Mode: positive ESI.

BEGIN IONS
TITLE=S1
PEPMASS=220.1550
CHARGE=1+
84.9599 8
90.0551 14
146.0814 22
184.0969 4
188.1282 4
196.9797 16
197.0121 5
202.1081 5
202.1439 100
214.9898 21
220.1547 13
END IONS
Ion C10H22NO4+, likely [M+H]+ of C10H21NO4; structure open. (p = 0.94). It comes off at 0.3 min.

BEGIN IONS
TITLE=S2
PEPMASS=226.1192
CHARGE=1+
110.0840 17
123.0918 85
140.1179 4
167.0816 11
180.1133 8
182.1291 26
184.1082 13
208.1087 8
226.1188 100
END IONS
Ion C10H16N3O3+, likely [M+H]+ of C10H15N3O3; structure open. Class: Carboxylic acids and derivatives. (p = 0.99). It comes off at 0.3 min.
Structure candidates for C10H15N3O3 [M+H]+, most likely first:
  CC(=O)NC(Cc1cnc(C)n1C)C(=O)O (in silico) (14%)
  CC(=O)NC(Cc1c(C)ncn1C)C(=O)O (in silico) (3%)
  not listed (83%)

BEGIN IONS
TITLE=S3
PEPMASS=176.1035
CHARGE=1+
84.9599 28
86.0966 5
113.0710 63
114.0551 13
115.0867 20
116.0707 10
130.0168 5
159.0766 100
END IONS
Neutral formula C6H13N3O3 ([M+H]+); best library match Citrulline, SMILES NC(=O)NCCCC(N)C(=O)O. It comes off at 0.3 min.

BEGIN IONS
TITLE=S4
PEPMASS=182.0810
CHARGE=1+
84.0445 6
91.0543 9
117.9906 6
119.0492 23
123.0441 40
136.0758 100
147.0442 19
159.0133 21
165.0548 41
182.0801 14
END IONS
[M+H]+ of Tyrosine (C9H11NO3); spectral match. NC(Cc1ccc(O)cc1)C(=O)O. It comes off at 0.4 min.

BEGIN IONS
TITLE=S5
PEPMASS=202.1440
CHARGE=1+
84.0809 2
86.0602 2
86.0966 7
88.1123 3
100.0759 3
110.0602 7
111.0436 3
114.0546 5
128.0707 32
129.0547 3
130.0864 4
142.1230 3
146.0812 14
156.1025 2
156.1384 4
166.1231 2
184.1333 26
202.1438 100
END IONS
The ion is C10H20NO3+. (p = 0.99). It comes off at 0.5 min.

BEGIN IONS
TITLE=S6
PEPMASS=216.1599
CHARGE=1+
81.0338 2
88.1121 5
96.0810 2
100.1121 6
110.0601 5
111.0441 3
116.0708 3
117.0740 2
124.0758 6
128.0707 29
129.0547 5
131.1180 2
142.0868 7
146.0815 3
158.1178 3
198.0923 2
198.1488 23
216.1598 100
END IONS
Ion C11H22NO3+, likely [M+H]+ of C11H21NO3; structure open. (p = 0.77). It comes off at 0.5 min.

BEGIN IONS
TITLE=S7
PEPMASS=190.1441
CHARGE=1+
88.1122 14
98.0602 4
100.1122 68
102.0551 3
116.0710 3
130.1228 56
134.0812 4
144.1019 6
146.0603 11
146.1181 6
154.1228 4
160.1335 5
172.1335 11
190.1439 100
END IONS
The ion is C9H20NO3+. (p = 1.00). It comes off at 0.5 min.

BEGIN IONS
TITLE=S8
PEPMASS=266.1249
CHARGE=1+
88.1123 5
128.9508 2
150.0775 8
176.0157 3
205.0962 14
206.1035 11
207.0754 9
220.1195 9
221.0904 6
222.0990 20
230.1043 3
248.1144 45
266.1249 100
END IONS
Ion C11H16N5O3+, likely [M+H]+ of C11H15N5O3; structure open. (p = 0.88). It comes off at 0.5 min.
Structure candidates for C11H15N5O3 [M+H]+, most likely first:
  CC(O)C(O)c1cnc2[nH]c(N(C)C)nc(=O)c2n1 (in silico) (16%)
  not listed (84%)

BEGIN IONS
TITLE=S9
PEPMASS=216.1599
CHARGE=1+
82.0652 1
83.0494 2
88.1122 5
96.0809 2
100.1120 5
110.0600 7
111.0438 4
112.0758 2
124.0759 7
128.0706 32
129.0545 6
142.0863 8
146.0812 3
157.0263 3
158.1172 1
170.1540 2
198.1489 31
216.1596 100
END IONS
Ion C11H22NO3+, likely [M+H]+ of C11H21NO3; structure open. (p = 0.78). It comes off at 1.0 min.

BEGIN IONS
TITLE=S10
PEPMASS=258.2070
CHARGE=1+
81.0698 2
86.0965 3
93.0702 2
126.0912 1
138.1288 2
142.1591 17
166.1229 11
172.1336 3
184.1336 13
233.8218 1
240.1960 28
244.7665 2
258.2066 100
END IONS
Ion C14H28NO3+, likely [M+H]+ of C14H27NO3; structure open. (p = 0.95). It comes off at 2.7 min.

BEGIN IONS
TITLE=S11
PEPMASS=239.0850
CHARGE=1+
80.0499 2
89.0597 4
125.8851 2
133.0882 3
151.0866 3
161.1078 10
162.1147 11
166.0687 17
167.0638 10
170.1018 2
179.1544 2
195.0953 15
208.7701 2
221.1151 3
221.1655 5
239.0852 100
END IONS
The ion is C11H15N2O2S+. (p = 0.96). It comes off at 2.7 min.

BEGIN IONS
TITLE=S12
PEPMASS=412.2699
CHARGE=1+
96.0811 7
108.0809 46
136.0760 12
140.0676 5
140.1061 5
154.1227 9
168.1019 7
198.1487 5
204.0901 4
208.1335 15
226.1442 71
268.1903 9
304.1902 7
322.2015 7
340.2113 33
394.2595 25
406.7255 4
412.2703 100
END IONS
Ion formula probably C22H38NO6+. (p = 0.81). It comes off at 2.7 min.

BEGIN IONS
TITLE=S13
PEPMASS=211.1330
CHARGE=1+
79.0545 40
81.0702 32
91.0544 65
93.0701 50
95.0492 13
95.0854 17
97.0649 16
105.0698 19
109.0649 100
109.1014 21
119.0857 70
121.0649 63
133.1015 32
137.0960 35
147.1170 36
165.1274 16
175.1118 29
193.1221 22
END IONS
Ion C12H19O3+, likely [M+H]+ of C12H18O3; structure open. (p = 0.71). It comes off at 2.8 min.

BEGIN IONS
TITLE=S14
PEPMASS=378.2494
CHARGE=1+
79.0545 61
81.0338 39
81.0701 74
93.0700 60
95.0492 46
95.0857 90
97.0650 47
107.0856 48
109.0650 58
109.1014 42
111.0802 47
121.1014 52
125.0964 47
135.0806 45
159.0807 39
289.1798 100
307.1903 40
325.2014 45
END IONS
Ion C18H36NO7+, likely [M+NH4]+ of C18H32O7; structure open. (p = 0.98). It comes off at 2.9 min.

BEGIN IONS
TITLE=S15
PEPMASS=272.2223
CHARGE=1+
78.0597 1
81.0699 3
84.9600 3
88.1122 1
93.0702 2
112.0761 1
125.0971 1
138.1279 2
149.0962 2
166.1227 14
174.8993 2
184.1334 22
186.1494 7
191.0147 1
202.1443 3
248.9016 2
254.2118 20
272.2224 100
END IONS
Ion C15H30NO3+, likely [M+H]+ of C15H29NO3; structure open. (p = 0.87). It comes off at 2.9 min.
Structure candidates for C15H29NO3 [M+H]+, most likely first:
  CCC(C)CNC(=O)CCCCCCCCC(=O)O (in silico) (11%)
  CCCCCNC(=O)CCCCCCCCC(=O)O (in silico) (4%)
  not listed (85%)

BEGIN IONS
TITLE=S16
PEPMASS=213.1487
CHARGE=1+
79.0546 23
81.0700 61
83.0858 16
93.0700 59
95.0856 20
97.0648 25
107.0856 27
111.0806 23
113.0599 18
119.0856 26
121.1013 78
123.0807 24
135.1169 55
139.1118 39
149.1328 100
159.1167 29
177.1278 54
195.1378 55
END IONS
The ion is C12H21O3+. (p = 1.00). It comes off at 3.0 min.

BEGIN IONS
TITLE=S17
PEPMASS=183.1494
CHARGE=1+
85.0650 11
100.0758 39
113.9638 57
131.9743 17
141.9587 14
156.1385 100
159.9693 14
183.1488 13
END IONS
Ion C10H19N2O+, likely [M+H]+ of C10H18N2O; structure open. (p = 0.94). It comes off at 3.0 min.

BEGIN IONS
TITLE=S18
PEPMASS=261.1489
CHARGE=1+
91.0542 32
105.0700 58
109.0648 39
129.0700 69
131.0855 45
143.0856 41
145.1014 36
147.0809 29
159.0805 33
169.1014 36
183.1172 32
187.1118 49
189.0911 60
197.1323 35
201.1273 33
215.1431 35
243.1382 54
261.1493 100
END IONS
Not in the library, but it fragments like Damsin (C=C1C(=O)OC2C1CCC(C)C1CCC(=O)C12C) offset by +12.0000 = +C. Likely C16H20O3, observed as [M+H]+. Treat the relationship as a lead only. It comes off at 3.0 min.

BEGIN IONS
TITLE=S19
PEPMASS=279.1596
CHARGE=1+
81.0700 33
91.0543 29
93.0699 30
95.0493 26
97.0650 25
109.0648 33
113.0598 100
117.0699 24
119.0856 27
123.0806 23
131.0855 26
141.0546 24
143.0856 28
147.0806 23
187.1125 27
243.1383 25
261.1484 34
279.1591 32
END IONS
The ion is C16H23O4+. (p = 1.00). It comes off at 3.0 min.

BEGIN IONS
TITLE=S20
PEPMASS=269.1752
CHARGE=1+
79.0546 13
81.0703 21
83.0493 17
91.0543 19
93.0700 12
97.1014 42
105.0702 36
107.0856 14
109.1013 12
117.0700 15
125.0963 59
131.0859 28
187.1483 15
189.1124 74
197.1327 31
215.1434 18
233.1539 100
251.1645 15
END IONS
The ion is C15H25O4+. (p = 1.00). It comes off at 3.1 min.
Structure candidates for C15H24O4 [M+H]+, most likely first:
  C#CCCCCOC(=O)CCCCCCCC(=O)O (in silico) (10%)
  not listed (90%)

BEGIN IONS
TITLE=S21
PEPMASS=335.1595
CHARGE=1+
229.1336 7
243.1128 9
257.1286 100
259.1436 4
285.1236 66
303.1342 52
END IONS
Ion C17H23N2O5+, likely [M+H]+ of C17H22N2O5; structure open. (p = 0.93). It comes off at 3.1 min.

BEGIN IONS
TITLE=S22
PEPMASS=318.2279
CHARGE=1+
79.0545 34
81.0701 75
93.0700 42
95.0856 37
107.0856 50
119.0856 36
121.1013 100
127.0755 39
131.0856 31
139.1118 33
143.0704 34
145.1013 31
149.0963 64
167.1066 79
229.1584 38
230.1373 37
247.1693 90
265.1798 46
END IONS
Ion C16H32NO5+, likely [M+NH4]+ of C16H28O5; structure open. (p = 0.95). It comes off at 3.1 min.

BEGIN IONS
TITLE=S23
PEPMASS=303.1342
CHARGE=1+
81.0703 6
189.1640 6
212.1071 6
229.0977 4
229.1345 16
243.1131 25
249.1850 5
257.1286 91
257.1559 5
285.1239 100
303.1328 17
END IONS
The ion is C16H19N2O4+. (p = 1.00). It comes off at 3.1 min.

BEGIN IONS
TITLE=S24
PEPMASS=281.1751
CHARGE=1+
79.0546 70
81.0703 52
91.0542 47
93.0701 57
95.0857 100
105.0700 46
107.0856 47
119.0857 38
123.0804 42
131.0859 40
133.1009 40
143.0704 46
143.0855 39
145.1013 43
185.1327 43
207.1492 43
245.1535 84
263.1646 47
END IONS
The ion is C16H25O4+. (p = 1.00). It comes off at 3.1 min.

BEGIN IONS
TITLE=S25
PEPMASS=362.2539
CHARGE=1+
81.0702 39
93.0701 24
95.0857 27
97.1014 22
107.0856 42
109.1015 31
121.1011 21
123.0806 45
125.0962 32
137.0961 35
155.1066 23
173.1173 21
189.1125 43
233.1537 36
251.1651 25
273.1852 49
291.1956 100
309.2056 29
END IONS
Ion C18H36NO6+, likely [M+NH4]+ of C18H32O6; structure open. (p = 0.99). It comes off at 3.1 min.
Structure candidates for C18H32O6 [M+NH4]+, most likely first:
  FA 18:2+4O, CCC(O)C1CC(O)C(C=CC(O)CCCCCCCC(=O)O)O1 (6%)
  delta14-10-PhytoF, CCC(O)C=CC1OC(C(O)CCCCCCCC(=O)O)CC1O (5%)
  delta14-9-PhytoF, CCC(O)C=CC(O)C1CC(O)C(CCCCCCCC(=O)O)O1 (4%)
  delta10-13-PhytoF, CCC1OC(C(O)C=CC(O)CCCCCCCC(=O)O)CC1O (3%)
  not listed (82%)

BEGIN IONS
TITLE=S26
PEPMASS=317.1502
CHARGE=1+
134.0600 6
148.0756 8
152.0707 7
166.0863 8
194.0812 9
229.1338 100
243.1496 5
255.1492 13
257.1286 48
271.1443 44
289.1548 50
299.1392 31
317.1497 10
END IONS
Ion C17H21N2O4+, likely [M+H]+ of C17H20N2O4; structure open. (p = 0.86). It comes off at 3.1 min.
Structure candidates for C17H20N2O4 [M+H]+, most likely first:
  CCC1=C(C)C(=O)NC1=Cc1[nH]c(C=O)c(CCC(=O)O)c1C (in silico) (11%)
  CCC1=C(C)C(=Cc2[nH]c(C=O)c(CCC(=O)O)c2C)NC1=O (in silico) (5%)
  not listed (84%)

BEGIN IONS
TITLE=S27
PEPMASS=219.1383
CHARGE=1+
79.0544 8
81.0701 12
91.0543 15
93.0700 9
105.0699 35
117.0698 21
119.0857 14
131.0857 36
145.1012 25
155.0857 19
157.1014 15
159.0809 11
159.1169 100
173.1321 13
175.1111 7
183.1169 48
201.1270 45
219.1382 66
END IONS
The ion is C14H19O2+. (p = 1.00). It comes off at 3.1 min.

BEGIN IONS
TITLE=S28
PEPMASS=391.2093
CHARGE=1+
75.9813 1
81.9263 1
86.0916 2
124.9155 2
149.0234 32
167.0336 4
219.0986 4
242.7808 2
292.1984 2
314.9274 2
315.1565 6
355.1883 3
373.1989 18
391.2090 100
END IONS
Ion C20H32NaO6+, likely [M+Na]+ of C20H32O6; structure open. (p = 0.94). It comes off at 3.1 min.

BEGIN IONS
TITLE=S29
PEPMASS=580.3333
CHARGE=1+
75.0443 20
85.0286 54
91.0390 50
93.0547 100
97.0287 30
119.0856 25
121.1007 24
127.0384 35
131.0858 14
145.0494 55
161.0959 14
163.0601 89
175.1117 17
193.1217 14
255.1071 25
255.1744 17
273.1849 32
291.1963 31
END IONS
Ion C27H50NO12+, likely [M+NH4]+ of C27H46O12; structure open. (p = 0.99). It comes off at 3.2 min.

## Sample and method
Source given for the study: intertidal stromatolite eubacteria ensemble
MS platform: Q Exactive
Preparation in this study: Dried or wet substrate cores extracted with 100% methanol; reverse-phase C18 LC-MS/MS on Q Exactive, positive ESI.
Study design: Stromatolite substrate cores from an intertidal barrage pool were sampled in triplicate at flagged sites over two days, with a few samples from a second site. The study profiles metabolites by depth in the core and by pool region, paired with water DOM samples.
Run details: extract: methanol (100%); method: C18 reverse phase, positive ESI, Q Exactive; time: day 2; material: stromatolite substrate core; core depth: bottom; setting: Middle of pool
Study: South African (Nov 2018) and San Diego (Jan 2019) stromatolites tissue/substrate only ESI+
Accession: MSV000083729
